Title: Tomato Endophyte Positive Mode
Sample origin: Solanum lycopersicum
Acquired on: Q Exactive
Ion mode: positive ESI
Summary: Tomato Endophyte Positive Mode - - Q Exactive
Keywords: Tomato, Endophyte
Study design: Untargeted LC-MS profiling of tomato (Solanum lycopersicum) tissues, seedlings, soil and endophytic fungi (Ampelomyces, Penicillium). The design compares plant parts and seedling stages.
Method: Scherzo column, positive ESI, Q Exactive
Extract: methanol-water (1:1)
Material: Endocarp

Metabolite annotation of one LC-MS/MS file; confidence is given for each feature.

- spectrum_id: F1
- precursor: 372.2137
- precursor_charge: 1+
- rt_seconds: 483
70.066: 602 C4H8N+ | 84.045: 90 C4H6NO+ | 84.081: 82 C5H10N+ |
86.097: 255 C5H12N+ | 100.076: 170 C5H10NO+ | 112.112: 187 C7H14N+ |
130.087: 999 C6H12NO2+ | 142.123: 107 C8H16NO+ | 156.139: 768 C9H18NO+ |
215.140: 137 C10H19N2O3+ (C7H11NO3 lost)
Assignment: Likely formula C17H29N3O6 ([M+H]+, ion C17H30N3O6+). Estimated probability 0.97.
Chance of each structure for C17H29N3O6 [M+H]+: CCC(C)C(NC(=O)C(N)CCC(=O)O)C(=O)N1CCCC1C(=O)OC (in silico) (0.12) | COC(=O)C1CCCN1C(=O)C(CC(C)C)NC(=O)C(N)CCC(=O)O (in silico) (0.03) | something else (0.85)

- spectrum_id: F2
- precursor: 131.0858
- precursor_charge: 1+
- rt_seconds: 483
71.069: 12 | 91.054: 338 C7H7+ (C3H4 lost) | 95.049: 14 |
103.054: 211 C8H7+ (C2H4 lost) | 115.054: 28 C9H7+ (CH4 lost) | 116.062: 98 C9H8+• |
129.070: 92 | 131.086: 999 C10H11+ (precursor)
Assignment: The ion is C10H11+. Estimated probability 1.00.

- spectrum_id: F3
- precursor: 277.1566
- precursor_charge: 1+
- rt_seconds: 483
70.066: 376 C4H8N+ | 86.097: 350 C5H12N+ (C10H9NO3 lost) | 104.053: 110 |
120.081: 545 C8H10N+ (C7H11NO3 lost) | 130.087: 999 C6H12NO2+ (C9H9NO lost) | 147.048: 90 |
164.074: 298 | 277.155: 129 C15H21N2O3+ (precursor)
Assignment: Likely formula C15H20N2O3 ([M+H]+, ion C15H21N2O3+). Class: Carboxylic acids and derivatives. Estimated probability 0.93.
Chance of each structure for C15H20N2O3 [M+H]+: COC(=O)C1CCCN1C(=O)C(N)Cc1ccccc1 (in silico) (0.14) | something else (0.86)

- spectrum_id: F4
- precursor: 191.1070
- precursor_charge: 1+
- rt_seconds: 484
91.054: 109 C7H7+ (C5H8O2 lost) | 105.070: 77 C8H9+ (C4H6O2 lost) | 117.070: 87 C9H9+ (C3H6O2 lost) |
129.070: 43 C10H9+ (C2H6O2 lost) | 131.086: 999 C10H11+ (C2H4O2 lost) | 145.101: 451 C11H13+ (CH2O2 lost) |
149.096: 93 C10H13O+ (C2H2O lost) | 163.112: 51 C11H15O+ (CO lost) | 173.096: 46 C12H13O+ (H2O lost) |
191.107: 306 C12H15O2+ (precursor)
Assignment: The ion is C12H15O2+. May be an in-source fragment. Estimated probability 1.00.

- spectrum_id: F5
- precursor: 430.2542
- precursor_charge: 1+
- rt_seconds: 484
81.045: 240 C4H5N2+ | 85.029: 153 C4H5O2+ | 86.097: 203 C5H12N+ |
107.061: 150 C6H7N2+ | 124.087: 225 C6H10N3+ | 125.071: 308 C6H9N2O+ |
142.098: 225 C6H12N3O+ | 156.139: 107 C9H18NO+ | 250.192: 999 C14H24N3O+ (C6H12O6 lost) |
268.202: 982 C14H26N3O2+ (C6H10O5 lost)
Assignment: Likely formula C20H35N3O7 ([M+H]+, ion C20H36N3O7+). Estimated probability 0.96.
Chance of each structure for C20H35N3O7 [M+H]+: CCCCCCCC(=O)NC(COC1OC(CO)C(O)C(O)C1O)Cc1cnc[nH]1 (in silico) (0.22) | something else (0.78)

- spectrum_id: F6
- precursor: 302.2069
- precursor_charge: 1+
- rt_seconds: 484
70.066: 241 C4H8N+ | 86.097: 999 C5H12N+ | 114.055: 203 C5H8NO2+ (C9H20N2O2 lost) |
116.071: 184 C5H10NO2+ (C9H18N2O2 lost) | 132.081: 356 C9H10N+ (C5H18N2O4 lost) | 143.118: 782 C7H15N2O+ (C7H13NO3 lost) |
159.092: 970 C10H11N2+ (C4H17NO4 lost) | 170.060: 265 | 171.113: 193 C8H15N2O2+ (C6H13NO2 lost) |
285.123: 454
Assignment: Likely formula C14H27N3O4 ([M+H]+, ion C14H28N3O4+). Estimated probability 0.91.

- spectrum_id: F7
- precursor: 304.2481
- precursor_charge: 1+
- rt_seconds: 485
81.070: 236 C6H9+ | 83.086: 85 C6H11+ | 93.070: 108 C7H9+ |
95.086: 249 C7H11+ | 109.101: 121 C8H13+ (C8H21NO4 lost) | 224.238: 151 C15H30N+ (CH4O4 lost) |
250.217: 167 C16H28NO+ (3 H2O lost) | 268.227: 322 C16H30NO2+ (2 H2O lost) | 286.238: 737 C16H32NO3+ (H2O lost) |
304.248: 999 C16H34NO4+ (precursor)
Assignment: Likely formula C16H33NO4 ([M+H]+, ion C16H34NO4+). Estimated probability 0.95.

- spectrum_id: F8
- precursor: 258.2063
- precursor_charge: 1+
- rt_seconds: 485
70.065: 142 C4H8N+ (C10H20O3 lost) | 71.049: 184 C4H7O+ (C10H21NO2 lost) | 81.070: 275 C6H9+ (C8H19NO3 lost) |
93.070: 129 C7H9+ (C7H19NO3 lost) | 95.086: 345 C7H11+ (C7H17NO3 lost) | 109.101: 129 C8H13+ (C6H15NO3 lost) |
134.081: 411 C5H12NO3+ (C9H16 lost) | 222.186: 201 C14H24NO+ (2 H2O lost) | 240.196: 999 C14H26NO2+ (H2O lost) |
258.206: 932 C14H28NO3+ (precursor)
Assignment: Likely formula C14H27NO3 ([M+H]+, ion C14H28NO3+). Estimated probability 0.90.
Chance of each structure for C14H27NO3 [M+H]+: CC1NC(CCCCCCCC(=O)O)CCC1O (0.46) | something else (0.54)

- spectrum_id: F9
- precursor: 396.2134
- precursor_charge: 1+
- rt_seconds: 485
84.081: 227 C5H10N+ | 129.102: 73 C6H13N2O+ | 130.086: 191 C6H12NO2+ |
136.039: 141 C7H6NO2+ | 147.113: 229 C6H15N2O2+ | 166.050: 264 C8H8NO3+ |
204.102: 373 C12H14NO2+ (C7H16N2O4 lost) | 222.113: 999 C12H16NO3+ (C7H14N2O3 lost) | 350.208: 177 C18H28N3O4+ (CH2O2 lost) |
396.213: 381 C19H30N3O6+ (precursor)
Assignment: Likely formula C19H29N3O6 ([M+H]+, ion C19H30N3O6+). Class: Carboxylic acids and derivatives. Estimated probability 0.97.

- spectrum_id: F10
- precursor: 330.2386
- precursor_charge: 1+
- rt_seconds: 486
72.081: 293 C4H10N+ | 86.097: 999 C5H12N+ | 104.071: 34 |
132.102: 46 C6H14NO2+ (C10H18N2O2 lost) | 171.149: 110 C9H19N2O+ (C7H13NO3 lost) | 199.144: 50 C10H19N2O2+ (C6H13NO2 lost) |
199.181: 375 C11H23N2O+ (C5H9NO3 lost) | 217.155: 48 C10H21N2O3+ (C6H11NO lost) | 227.176: 107 C12H23N2O2+ (C4H9NO2 lost)
Assignment: Likely formula C16H31N3O4 ([M+H]+, ion C16H32N3O4+). Estimated probability 0.98.

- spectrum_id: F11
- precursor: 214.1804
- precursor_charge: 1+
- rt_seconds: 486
81.070: 120 C6H9+ (C6H15NO2 lost) | 83.086: 47 C6H11+ (C6H13NO2 lost) | 95.086: 163 C7H11+ (C5H13NO2 lost) |
119.086: 52 C9H11+ (C3H13NO2 lost) | 133.101: 31 C10H13+ (C2H11NO2 lost) | 137.133: 39 C10H17+ (C2H7NO2 lost) |
161.133: 90 C12H17+ (2 H2O + NH3 lost) | 168.081: 72 | 196.170: 115 C12H22NO+ (H2O lost) |
214.180: 999 C12H24NO2+ (precursor)
Assignment: The ion is C12H24NO2+. Estimated probability 1.00.

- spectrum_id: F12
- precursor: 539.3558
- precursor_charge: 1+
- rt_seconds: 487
72.081: 118 C4H10N+ | 86.097: 217 C5H12N+ | 100.039: 323 C4H6NO2+ |
153.102: 198 C8H13N2O+ | 154.086: 381 C8H12NO2+ | 167.118: 270 C9H15N2O+ |
168.102: 339 C9H14NO2+ | 185.129: 93 C9H17N2O2+ | 521.345: 127 C26H45N6O5+ (H2O lost) |
539.356: 999 C26H47N6O6+ (precursor)
Assignment: Likely formula C26H46N6O6 ([M+H]+, ion C26H47N6O6+). Estimated probability 0.91.
Chance of each structure for C26H46N6O6 [M+H]+: O=C1CCC(=O)NCCCCCNC(=O)CCC(=O)NCCCCNC(=O)CCC(=O)NCCCCCN1 (in silico) (0.19) | something else (0.81)

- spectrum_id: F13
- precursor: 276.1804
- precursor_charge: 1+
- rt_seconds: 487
70.066: 280 C4H8N+ | 71.050: 345 C4H7O+ | 88.076: 135 C4H10NO+ (C9H16O4 lost) |
97.101: 133 C7H13+ (C6H13NO5 lost) | 116.071: 63 C5H10NO2+ (C8H16O3 lost) | 117.055: 86 C5H9O3+ (C8H17NO2 lost) |
134.081: 999 C5H12NO3+ (C8H14O2 lost) | 212.165: 137 C12H22NO2+ (CH2O2 + H2O lost) | 258.170: 387 C13H24NO4+ (H2O lost) |
276.181: 289 C13H26NO5+ (precursor)
Assignment: The ion is C13H26NO5+. Estimated probability 1.00.

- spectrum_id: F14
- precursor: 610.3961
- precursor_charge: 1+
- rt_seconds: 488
85.029: 77 C4H5O2+ | 91.039: 69 C3H7O3+ | 100.076: 153 C5H10NO+ |
147.117: 128 C11H15+ | 156.102: 70 C8H14NO2+ | 159.117: 78 C12H15+ |
161.133: 266 C12H17+ | 255.211: 329 C19H27+ | 592.386: 999 C33H54NO8+ (H2O lost) |
610.396: 302 C33H56NO9+ (precursor)
Assignment: Likely formula C33H55NO9 ([M+H]+, ion C33H56NO9+). Estimated probability 0.99.
Chance of each structure for C33H55NO9 [M+H]+: CC1C2C(CC3C4CCC5CC(OC6OC(CO)C(O)C(O)C6O)CCC5(C)C4CCC32C)OC12NCC(CO)CC2O (in silico) (0.14) | something else (0.86)

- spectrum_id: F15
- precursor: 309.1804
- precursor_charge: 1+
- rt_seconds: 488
86.097: 205 C5H12N+ | 91.054: 132 C7H7+ | 119.049: 129 C8H7O+ (C8H18N2O3 lost) |
136.076: 999 C8H10NO+ (C8H15NO3 lost) | 146.118: 199 C7H16NO2+ (C9H9NO2 lost) | 147.044: 55 C9H7O2+ (C7H18N2O2 lost) |
309.181: 33 C16H25N2O4+ (precursor)
Assignment: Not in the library, but it fragments like H-Tyr-Leu-OH (CC(C)CC(NC(=O)C(N)Cc1ccc(O)cc1)C(=O)O) offset by +14.0157 = +CH2. So [M+H]+ of C16H24N2O4. Reads as one more CH2 (methylated form or homolog). Treat the relationship as a lead only.

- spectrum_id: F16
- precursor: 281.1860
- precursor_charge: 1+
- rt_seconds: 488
79.055: 102 | 86.097: 999 C5H12N+ (C10H13NO3 lost) | 105.070: 164 C8H9+ (C7H16N2O3 lost) |
113.107: 117 | 122.097: 307 C8H12N+ (C7H13NO3 lost) | 133.065: 110 C9H9O+ (C6H16N2O2 lost) |
141.102: 264 | 168.102: 84 C9H14NO2+ (C6H11NO lost) | 187.108: 116 |
281.186: 125 C15H25N2O3+ (precursor)
Assignment: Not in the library, but it fragments like Ile-Tyr (CCC(C)C(N)C(=O)NC(Cc1ccc(O)cc1)C(=O)O) offset by -13.9793 = +H2 -O. Likely C15H24N2O3, observed as [M+H]+. Treat the relationship as a lead only.

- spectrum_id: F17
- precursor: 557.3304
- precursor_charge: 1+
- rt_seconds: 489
70.066: 485 C4H8N+ | 72.081: 296 C4H10N+ | 84.081: 269 C5H10N+ |
86.097: 317 C5H12N+ | 100.039: 506 C4H6NO2+ | 154.086: 999 C8H12NO2+ |
187.108: 593 C8H15N2O3+ | 357.214: 272 C16H29N4O5+ | 371.230: 276 C17H31N4O5+ (C8H14N2O3 lost) |
557.331: 915 C25H45N6O8+ (precursor)
Assignment: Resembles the [M+H]+ spectrum of desmethylenylnocardamine (O=C1CCC(=O)N(O)CCCCCNC(=O)CCC(=O)N(O)CCCCNC(=O)CCC(=O)N(O)CCCCCN1, m/z 587.3399); the precursor differs by -CH2O. Likely C25H44N6O8, observed as [M+H]+. The link is tentative.

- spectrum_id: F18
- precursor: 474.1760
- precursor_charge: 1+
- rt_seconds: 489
72.081: 34 | 86.097: 180 C5H12N+ | 117.034: 48 C8H5O+ |
132.045: 37 | 145.029: 355 C9H5O2+ | 177.055: 999 C10H9O3+ |
260.113: 64 C11H18NO6+ | 302.124: 35 | 312.123: 189 C18H18NO4+ (C6H10O5 lost) |
345.131: 278
Assignment: The ion is C24H28NO9+. Estimated probability 0.90.

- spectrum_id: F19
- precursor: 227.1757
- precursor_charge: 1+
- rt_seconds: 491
85.065: 999 C5H9O+ (C7H14N2O lost) | 107.086: 238 C8H11+ (C4H12N2O2 lost) | 112.112: 228 C7H14N+ (C5H9NO2 lost) |
131.086: 691 C10H11+ (C2H12N2O2 lost) | 145.101: 312 C11H13+ (CH10N2O2 lost) | 149.096: 734 C10H13O+ (C2H10N2O lost) |
163.112: 287 C11H15O+ (CH8N2O lost) | 167.107: 394 C10H15O2+ (C2H8N2 lost) | 191.107: 695 |
209.117: 576
Assignment: The ion is C12H23N2O2+. This ion alone may not settle the call. Estimated probability 0.97.

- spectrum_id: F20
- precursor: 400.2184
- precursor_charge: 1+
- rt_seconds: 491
73.029: 626 C3H5O2+ | 85.029: 999 C4H5O2+ | 97.029: 541 C5H5O2+ |
115.039: 301 C5H7O3+ | 127.039: 380 C6H7O3+ | 133.050: 321 C5H9O4+ |
142.123: 103 | 145.050: 729 C6H9O4+ | 156.139: 197 C9H18NO+ |
163.060: 232 C6H11O5+
Assignment: Likely formula C16H30O10 ([M+NH4]+, ion C16H34NO10+). Estimated probability 0.97.
Chance of each structure for C16H30O10 [M+NH4]+: CC(C)CCOC1OC(COC2OCC(O)C(O)C2O)C(O)C(O)C1O (0.10) | CCCCCOC1OC(COC2OCC(O)C(O)C2O)C(O)C(O)C1O (in silico) (0.08) | something else (0.82)
